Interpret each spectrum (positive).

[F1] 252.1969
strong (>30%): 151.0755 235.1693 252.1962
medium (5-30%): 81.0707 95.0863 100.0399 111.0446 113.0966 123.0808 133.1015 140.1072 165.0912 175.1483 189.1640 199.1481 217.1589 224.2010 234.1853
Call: The ion is C15H26NO2+. Retention time: 50.5 min.
Peaks: 81.0707 C6H9+; 95.0863 C7H11+; 100.0399 C4H6NO2+; 111.0446 C6H7O2+; 113.0966 C7H13O+; 123.0808 C8H11O+; 133.1015 C10H13+; 140.1072 C8H14NO+; 151.0755 C9H11O2+; 165.0912 C10H13O2+ (C5H13N lost); 175.1483 C13H19+ (C2H7NO2 lost); 189.1640 C14H21+ (CH5NO2 lost); 199.1481 C15H19+ (2 H2O + NH3 lost); 217.1589 C15H21O+ (H2O + NH3 lost); 224.2010 C14H26NO+ (CO lost); 234.1853 C15H24NO+ (H2O lost); 235.1693 C15H23O2+ (NH3 lost); 252.1962 C15H26NO2+ (precursor)

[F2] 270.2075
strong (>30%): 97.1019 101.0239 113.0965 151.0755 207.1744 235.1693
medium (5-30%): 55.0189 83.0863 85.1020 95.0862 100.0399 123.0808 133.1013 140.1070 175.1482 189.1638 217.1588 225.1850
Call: The ion is C15H28NO3+. Retention time: 50.5 min.
Peaks: 55.0189 C3H3O+; 83.0863 C6H11+; 85.1020 C6H13+; 95.0862 C7H11+; 97.1019 C7H13+; 100.0399 C4H6NO2+; 101.0239 C4H5O3+; 113.0965 C7H13O+; 123.0808 C8H11O+; 133.1013 C10H13+; 140.1070 C8H14NO+; 175.1482 C13H19+ (C2H9NO3 lost); 189.1638 C14H21+ (CH7NO3 lost); 207.1744 C14H23O+ (CH5NO2 lost); 217.1588 C15H21O+ (2 H2O + NH3 lost); 225.1850 C14H25O2+ (CH3NO lost); 235.1693 C15H23O2+ (H2O + NH3 lost)

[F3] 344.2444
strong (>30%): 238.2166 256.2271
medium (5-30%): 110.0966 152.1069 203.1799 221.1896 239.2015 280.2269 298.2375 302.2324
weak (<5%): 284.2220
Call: Ion C18H34NO5+, likely [M+H]+ of C18H33NO5; structure open. Class: Carboxylic acids and derivatives. Retention time: 50.6 min.
Peaks: 110.0966 C7H12N+; 152.1069 C9H14NO+; 203.1799 C15H23+; 221.1896 C15H25O+; 238.2166 C15H28NO+; 239.2015 C15H27O2+; 256.2271 C15H30NO2+ (C3H4O3 lost); 280.2269 C17H30NO2+ (CH2O2 + H2O lost); 284.2220 C16H30NO3+ (C2H4O2 lost); 298.2375 C17H32NO3+ (CH2O2 lost); 302.2324 C16H32NO4+ (C2H2O lost)
Chance of each structure for C18H33NO5 [M+H]+: 0.14 CC(=O)NC(CCCCCCCCCCCCCC(=O)O)C(=O)O (in silico); 0.86 not listed

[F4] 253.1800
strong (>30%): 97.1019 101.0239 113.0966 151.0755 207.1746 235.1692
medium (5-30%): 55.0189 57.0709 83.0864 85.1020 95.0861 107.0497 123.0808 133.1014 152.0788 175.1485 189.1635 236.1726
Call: Tentative composition C15H25O3+. Retention time: 50.5 min.
Peaks: 55.0189 C3H3O+; 57.0709 C4H9+; 83.0864 C6H11+; 85.1020 C6H13+; 95.0861 C7H11+; 97.1019 C7H13+; 101.0239 C4H5O3+; 107.0497 C7H7O+; 113.0966 C7H13O+; 123.0808 C8H11O+; 133.1014 C10H13+; 151.0755 C9H11O2+; 175.1485 C13H19+ (C2H6O3 lost); 189.1635 C14H21+ (CH2O2 + H2O lost); 207.1746 C14H23O+ (CH2O2 lost); 235.1692 C15H23O2+ (H2O lost)

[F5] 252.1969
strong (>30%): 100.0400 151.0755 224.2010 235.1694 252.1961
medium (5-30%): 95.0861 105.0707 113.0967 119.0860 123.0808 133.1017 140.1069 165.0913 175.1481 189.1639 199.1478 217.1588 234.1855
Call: The ion is C15H26NO2+. Retention time: 50.6 min.
Peaks: 95.0861 C7H11+; 100.0400 C4H6NO2+; 105.0707 C8H9+; 113.0967 C7H13O+; 119.0860 C9H11+; 123.0808 C8H11O+; 133.1017 C10H13+; 140.1069 C8H14NO+; 151.0755 C9H11O2+; 165.0913 C10H13O2+ (C5H13N lost); 175.1481 C13H19+ (C2H7NO2 lost); 189.1639 C14H21+ (CH5NO2 lost); 199.1478 C15H19+ (2 H2O + NH3 lost); 217.1588 C15H21O+ (H2O + NH3 lost); 224.2010 C14H26NO+ (CO lost); 234.1855 C15H24NO+ (H2O lost); 235.1694 C15H23O2+ (NH3 lost); 252.1961 C15H26NO2+ (precursor)

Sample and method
Species: Streptomyces coelicolor
Mass spectrometer: Diones UltiMate 3000
Study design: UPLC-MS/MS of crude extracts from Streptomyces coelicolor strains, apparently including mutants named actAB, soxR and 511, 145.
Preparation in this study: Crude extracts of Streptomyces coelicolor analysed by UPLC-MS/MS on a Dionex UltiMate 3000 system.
Study: Streptomyces data August 2019
